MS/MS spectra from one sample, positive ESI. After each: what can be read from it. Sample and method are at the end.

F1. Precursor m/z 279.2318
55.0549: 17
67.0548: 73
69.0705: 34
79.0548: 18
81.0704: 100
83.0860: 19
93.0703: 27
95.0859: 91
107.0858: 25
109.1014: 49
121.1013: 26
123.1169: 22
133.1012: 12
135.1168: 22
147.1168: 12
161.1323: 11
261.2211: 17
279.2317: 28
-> Ion formula C18H31O2+; adduct and structure open. Class: Fatty Acyls. tR 5.2 min.
Fragment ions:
- 279.2317 precursor
- 261.2211 C18H29O+ (loss of H2O)
- 161.1323 C12H17+
- 109.1014 C8H13+
- 107.0858 C8H11+
- 95.0859 C7H11+
- 93.0703 C7H9+
- 83.0860 C6H11+
- 81.0704 C6H9+
- 79.0548 C6H7+
- 69.0705 C5H9+
- 67.0548 C5H7+
- 55.0549 C4H7+

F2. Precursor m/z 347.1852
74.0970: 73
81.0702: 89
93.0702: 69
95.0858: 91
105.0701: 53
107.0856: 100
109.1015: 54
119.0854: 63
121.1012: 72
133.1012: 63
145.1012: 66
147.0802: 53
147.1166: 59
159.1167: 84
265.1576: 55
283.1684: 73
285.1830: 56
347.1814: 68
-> Ion formula C20H27O5+; adduct and structure open. tR 5.2 min.
Fragment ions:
- 147.0802 C10H11O+
- 119.0854 C9H11+
- 109.1015 C8H13+
- 107.0856 C8H11+
- 105.0701 C8H9+
- 95.0858 C7H11+
- 93.0702 C7H9+
- 81.0702 C6H9+

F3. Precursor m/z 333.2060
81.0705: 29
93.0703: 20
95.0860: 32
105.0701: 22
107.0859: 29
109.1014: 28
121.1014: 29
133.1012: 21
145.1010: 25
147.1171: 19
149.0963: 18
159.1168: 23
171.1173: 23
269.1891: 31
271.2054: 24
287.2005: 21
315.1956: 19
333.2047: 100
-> Ion formula C20H29O4+; adduct and structure open. tR 5.3 min.
Fragment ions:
- 333.2047 precursor
- 315.1956 C20H27O3+ (loss of H2O)
- 287.2005 C19H27O2+ (loss of CH2O2)
- 271.2054 C19H27O+ (loss of CH2O3)
- 171.1173 C13H15+
- 149.0963 C10H13O+
- 109.1014 C8H13+
- 107.0859 C8H11+
- 105.0701 C8H9+
- 95.0860 C7H11+
- 93.0703 C7H9+
- 81.0705 C6H9+

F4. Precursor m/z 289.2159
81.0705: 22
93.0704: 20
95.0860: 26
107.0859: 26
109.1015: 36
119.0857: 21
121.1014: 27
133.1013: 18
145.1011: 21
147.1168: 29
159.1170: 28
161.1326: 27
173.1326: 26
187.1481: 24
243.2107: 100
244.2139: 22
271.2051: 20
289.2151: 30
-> Ion formula C19H29O2+; adduct and structure open. tR 5.1 min.
Fragment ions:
- 289.2151 precursor
- 271.2051 C19H27O+ (loss of H2O)
- 243.2107 C18H27+ (loss of CH2O2)
- 187.1481 C14H19+
- 173.1326 C13H17+
- 161.1326 C12H17+
- 119.0857 C9H11+
- 109.1015 C8H13+
- 107.0859 C8H11+
- 95.0860 C7H11+
- 93.0704 C7H9+
- 81.0705 C6H9+

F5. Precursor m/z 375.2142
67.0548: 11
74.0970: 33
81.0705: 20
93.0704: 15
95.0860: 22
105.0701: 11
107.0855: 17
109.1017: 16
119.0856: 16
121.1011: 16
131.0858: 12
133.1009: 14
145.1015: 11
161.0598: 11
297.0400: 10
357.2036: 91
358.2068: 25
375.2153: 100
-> Ion C20H32NaO5+, likely [M+Na]+ of C20H32O5; structure open. tR 5.3 min.
Structure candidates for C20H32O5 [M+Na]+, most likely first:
- 16% PGI2, CCCCCC(O)C=CC1C(O)CC2OC(=CCCCC(=O)O)CC21
- 4% CC(C)C1CC2C3(C)CC4(O)OC(C5C(C)C(O)CC53O)C2(O)C14C
- 3% CC(C)C1C(O)C2C3(C)CC4(O)OC(C5C(C)CCC53O)C2(O)C14C
- 77% none of these
Fragment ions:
- 375.2153 precursor
- 357.2036 C20H30NaO4+ (loss of H2O)
- 161.0598 C10H9O2+
- 119.0856 C9H11+
- 109.1017 C8H13+
- 107.0855 C8H11+
- 105.0701 C8H9+
- 95.0860 C7H11+
- 93.0704 C7H9+
- 81.0705 C6H9+
- 67.0548 C5H7+

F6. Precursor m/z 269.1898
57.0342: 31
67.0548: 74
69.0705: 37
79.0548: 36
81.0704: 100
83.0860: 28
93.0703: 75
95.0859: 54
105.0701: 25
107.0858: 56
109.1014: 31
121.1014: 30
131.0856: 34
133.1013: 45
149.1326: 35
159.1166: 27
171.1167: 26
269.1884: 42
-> Ion formula C19H25O+; adduct and structure open. tR 5.1 min.
Fragment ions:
- 269.1884 precursor
- 171.1167 C13H15+ (loss of C6H10O)
- 149.1326 C11H17+
- 109.1014 C8H13+
- 107.0858 C8H11+
- 105.0701 C8H9+
- 95.0859 C7H11+
- 93.0703 C7H9+
- 83.0860 C6H11+
- 81.0704 C6H9+
- 79.0548 C6H7+
- 69.0705 C5H9+
- 67.0548 C5H7+
- 57.0342 C3H5O+

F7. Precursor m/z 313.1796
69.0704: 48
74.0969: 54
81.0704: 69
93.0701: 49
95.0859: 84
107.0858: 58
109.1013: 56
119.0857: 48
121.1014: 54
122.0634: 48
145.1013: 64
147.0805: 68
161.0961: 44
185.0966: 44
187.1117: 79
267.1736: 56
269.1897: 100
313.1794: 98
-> Ion formula C20H25O3+; adduct and structure open. tR 5.2 min.
Fragment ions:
- 313.1794 precursor
- 269.1897 C19H25O+ (loss of CO2)
- 267.1736 C19H23O+ (loss of CH2O2)
- 187.1117 C13H15O+
- 185.0966 C13H13O+
- 161.0961 C11H13O+
- 147.0805 C10H11O+
- 119.0857 C9H11+
- 109.1013 C8H13+
- 107.0858 C8H11+
- 95.0859 C7H11+
- 93.0701 C7H9+
- 81.0704 C6H9+
- 69.0704 C5H9+

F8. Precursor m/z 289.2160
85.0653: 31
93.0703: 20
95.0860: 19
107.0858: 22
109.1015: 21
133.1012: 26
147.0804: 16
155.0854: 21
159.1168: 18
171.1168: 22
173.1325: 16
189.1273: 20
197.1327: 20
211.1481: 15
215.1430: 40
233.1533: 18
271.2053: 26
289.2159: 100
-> Ion formula C19H29O2+; adduct and structure open. tR 5.0 min.
Fragment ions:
- 289.2159 precursor
- 271.2053 C19H27O+ (loss of H2O)
- 233.1533 C15H21O2+ (loss of C4H8)
- 215.1430 C15H19O+ (loss of C4H10O)
- 211.1481 C16H19+ (loss of C3H10O2)
- 189.1273 C13H17O+
- 173.1325 C13H17+
- 171.1168 C13H15+
- 155.0854 C12H11+
- 147.0804 C10H11O+
- 109.1015 C8H13+
- 107.0858 C8H11+
- 95.0860 C7H11+
- 93.0703 C7H9+
- 85.0653 C5H9O+

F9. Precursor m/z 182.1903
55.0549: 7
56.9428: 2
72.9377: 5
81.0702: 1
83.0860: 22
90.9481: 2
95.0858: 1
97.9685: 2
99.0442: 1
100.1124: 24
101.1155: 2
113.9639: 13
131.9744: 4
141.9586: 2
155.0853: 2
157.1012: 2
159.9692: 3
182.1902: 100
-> Ion formula C12H24N+; adduct and structure open. tR 5.3 min.
Fragment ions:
- 182.1902 precursor
- 100.1124 C6H14N+ (loss of C6H10)
- 95.0858 C7H11+ (loss of C5H13N)
- 83.0860 C6H11+ (loss of C6H13N)
- 81.0702 C6H9+
- 55.0549 C4H7+

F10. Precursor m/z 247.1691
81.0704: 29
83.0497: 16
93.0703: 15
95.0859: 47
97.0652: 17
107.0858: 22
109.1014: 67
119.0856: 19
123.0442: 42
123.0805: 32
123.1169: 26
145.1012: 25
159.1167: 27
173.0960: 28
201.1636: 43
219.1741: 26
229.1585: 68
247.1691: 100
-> Ion formula C16H23O2+; adduct and structure open. tR 4.9 min.
Fragment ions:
- 247.1691 precursor
- 229.1585 C16H21O+ (loss of H2O)
- 219.1741 C15H23O+ (loss of CO)
- 201.1636 C15H21+ (loss of CH2O2)
- 173.0960 C12H13O+ (loss of C4H10O)
- 123.0805 C8H11O+
- 123.0442 C7H7O2+
- 119.0856 C9H11+
- 109.1014 C8H13+
- 107.0858 C8H11+
- 97.0652 C6H9O+
- 95.0859 C7H11+
- 93.0703 C7H9+
- 83.0497 C5H7O+
- 81.0704 C6H9+

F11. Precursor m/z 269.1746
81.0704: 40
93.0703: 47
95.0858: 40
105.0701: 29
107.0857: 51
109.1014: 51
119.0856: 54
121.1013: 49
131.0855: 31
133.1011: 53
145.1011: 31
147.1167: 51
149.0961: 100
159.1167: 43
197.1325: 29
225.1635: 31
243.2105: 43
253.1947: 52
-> Ion C15H25O4+, likely [M+H]+ of C15H24O4; structure open. tR 5.1 min.
Fragment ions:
- 197.1325 C15H17+ (loss of H8O4)
- 149.0961 C10H13O+
- 119.0856 C9H11+
- 109.1014 C8H13+
- 107.0857 C8H11+
- 105.0701 C8H9+
- 95.0858 C7H11+
- 93.0703 C7H9+
- 81.0704 C6H9+

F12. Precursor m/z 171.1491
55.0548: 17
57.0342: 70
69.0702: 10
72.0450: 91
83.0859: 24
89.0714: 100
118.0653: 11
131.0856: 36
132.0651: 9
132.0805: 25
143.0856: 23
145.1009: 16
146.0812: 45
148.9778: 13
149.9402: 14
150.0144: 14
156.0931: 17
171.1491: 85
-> Ion C9H19N2O+, likely [M+H]+ of C9H18N2O; structure open. tR 5.1 min.
Fragment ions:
- 171.1491 precursor
- 89.0714 C3H9N2O+ (loss of C6H10)
- 83.0859 C6H11+ (loss of C3H8N2O)
- 72.0450 C3H6NO+ (loss of C6H13N)
- 69.0702 C5H9+
- 57.0342 C3H5O+
- 55.0548 C4H7+

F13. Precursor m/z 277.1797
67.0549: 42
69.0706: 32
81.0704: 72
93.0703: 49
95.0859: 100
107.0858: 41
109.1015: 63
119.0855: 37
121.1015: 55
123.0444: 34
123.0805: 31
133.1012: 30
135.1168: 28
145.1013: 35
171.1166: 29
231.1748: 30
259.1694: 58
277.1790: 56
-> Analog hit: FA 18:2;O3 | [M+H-2H2O]+ | delta -16.0313 | -CH4. That gives C17H25O3+. The scaffold is a hypothesis. tR 5.1 min.
Fragment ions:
- 277.1790 precursor
- 259.1694 C17H23O2+ (loss of H2O)
- 231.1748 C16H23O+ (loss of CH2O2)
- 171.1166 C13H15+
- 123.0805 C8H11O+
- 119.0855 C9H11+
- 109.1015 C8H13+
- 107.0858 C8H11+
- 95.0859 C7H11+
- 93.0703 C7H9+
- 81.0704 C6H9+
- 69.0706 C5H9+
- 67.0549 C5H7+

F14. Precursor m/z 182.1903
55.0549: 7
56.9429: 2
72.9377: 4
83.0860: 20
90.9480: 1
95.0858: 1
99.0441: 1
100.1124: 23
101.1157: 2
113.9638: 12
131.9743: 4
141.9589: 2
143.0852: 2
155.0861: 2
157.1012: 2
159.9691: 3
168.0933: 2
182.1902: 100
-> Ion formula C12H24N+; adduct and structure open. tR 5.0 min.
Fragment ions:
- 182.1902 precursor
- 100.1124 C6H14N+ (loss of C6H10)
- 95.0858 C7H11+ (loss of C5H13N)
- 83.0860 C6H11+ (loss of C6H13N)
- 55.0549 C4H7+

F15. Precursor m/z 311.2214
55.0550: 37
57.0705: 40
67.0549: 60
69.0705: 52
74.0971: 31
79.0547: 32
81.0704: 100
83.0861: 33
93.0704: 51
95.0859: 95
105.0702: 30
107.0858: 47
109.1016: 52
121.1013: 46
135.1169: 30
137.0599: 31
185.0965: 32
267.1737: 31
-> Ion formula C18H31O4+; adduct and structure open. tR 5.3 min.
Fragment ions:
- 137.0599 C8H9O2+
- 109.1016 C8H13+
- 107.0858 C8H11+
- 105.0702 C8H9+
- 95.0859 C7H11+
- 93.0704 C7H9+
- 83.0861 C6H11+
- 81.0704 C6H9+
- 79.0547 C6H7+
- 69.0705 C5H9+
- 67.0549 C5H7+
- 57.0705 C4H9+
- 55.0550 C4H7+

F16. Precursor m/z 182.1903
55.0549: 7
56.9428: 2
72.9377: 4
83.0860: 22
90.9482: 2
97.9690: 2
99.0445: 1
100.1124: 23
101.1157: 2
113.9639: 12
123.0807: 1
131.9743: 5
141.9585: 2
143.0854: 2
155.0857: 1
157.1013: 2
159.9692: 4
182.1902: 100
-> Ion formula C12H24N+; adduct and structure open. tR 5.1 min.
Fragment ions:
- 182.1902 precursor
- 100.1124 C6H14N+ (loss of C6H10)
- 83.0860 C6H11+ (loss of C6H13N)
- 55.0549 C4H7+

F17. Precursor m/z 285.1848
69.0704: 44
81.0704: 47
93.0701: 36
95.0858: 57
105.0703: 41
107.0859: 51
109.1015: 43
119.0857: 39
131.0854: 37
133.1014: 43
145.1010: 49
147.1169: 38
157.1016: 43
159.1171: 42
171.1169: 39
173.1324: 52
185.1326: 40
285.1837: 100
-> Ion formula C19H25O2+; adduct and structure open. tR 5.1 min.
Fragment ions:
- 285.1837 precursor
- 185.1326 C14H17+
- 173.1324 C13H17+
- 171.1169 C13H15+
- 157.1016 C12H13+
- 119.0857 C9H11+
- 109.1015 C8H13+
- 107.0859 C8H11+
- 105.0703 C8H9+
- 95.0858 C7H11+
- 93.0701 C7H9+
- 81.0704 C6H9+
- 69.0704 C5H9+

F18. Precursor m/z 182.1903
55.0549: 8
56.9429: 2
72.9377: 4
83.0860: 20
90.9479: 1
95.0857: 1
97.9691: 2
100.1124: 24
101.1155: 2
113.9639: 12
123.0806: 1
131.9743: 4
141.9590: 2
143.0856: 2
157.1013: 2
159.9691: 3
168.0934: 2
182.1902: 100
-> Ion formula C12H24N+; adduct and structure open. Class: Organonitrogen compounds. tR 5.2 min.
Fragment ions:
- 182.1902 precursor
- 100.1124 C6H14N+ (loss of C6H10)
- 95.0857 C7H11+ (loss of C5H13N)
- 83.0860 C6H11+ (loss of C6H13N)
- 55.0549 C4H7+

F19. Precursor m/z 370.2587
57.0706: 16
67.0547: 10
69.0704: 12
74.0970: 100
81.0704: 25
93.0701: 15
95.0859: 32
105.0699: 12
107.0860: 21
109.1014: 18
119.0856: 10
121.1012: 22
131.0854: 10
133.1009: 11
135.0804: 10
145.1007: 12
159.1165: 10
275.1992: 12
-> Ion formula C20H36NO5+; adduct and structure open. tR 5.2 min.
Fragment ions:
- 135.0804 C9H11O+
- 119.0856 C9H11+
- 109.1014 C8H13+
- 107.0860 C8H11+
- 105.0699 C8H9+
- 95.0859 C7H11+
- 93.0701 C7H9+
- 81.0704 C6H9+
- 69.0704 C5H9+
- 67.0547 C5H7+
- 57.0706 C4H9+

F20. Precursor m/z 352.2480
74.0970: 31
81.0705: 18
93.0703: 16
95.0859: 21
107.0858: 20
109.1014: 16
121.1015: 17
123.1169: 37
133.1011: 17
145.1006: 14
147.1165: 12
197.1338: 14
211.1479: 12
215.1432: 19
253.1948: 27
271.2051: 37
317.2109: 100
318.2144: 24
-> Ion formula C20H34NO4+; adduct and structure open. tR 5.3 min.
Fragment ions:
- 317.2109 C20H29O3+ (loss of H2O + NH3)
- 271.2051 C19H27O+ (loss of CH7NO3)
- 253.1948 C19H25+ (loss of CH9NO4)
- 109.1014 C8H13+
- 107.0858 C8H11+
- 95.0859 C7H11+
- 93.0703 C7H9+
- 81.0705 C6H9+

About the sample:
Source given for the study: environmental samples
Mass spectrometer: Q Exactive HF
Preparation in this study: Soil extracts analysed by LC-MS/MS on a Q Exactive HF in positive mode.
Study design: Non-targeted LC-MS/MS profiling of the soil metabolome from a forest, sampled. The runs are soil samples with blanks and pooled QC; no treatment groups are defined.
Method: positive mode LC-MS/MS, Q Exactive HF
Material: forest soil
Setting: forest
Study: Tuebingen Forest Soil Meta-Metabolome
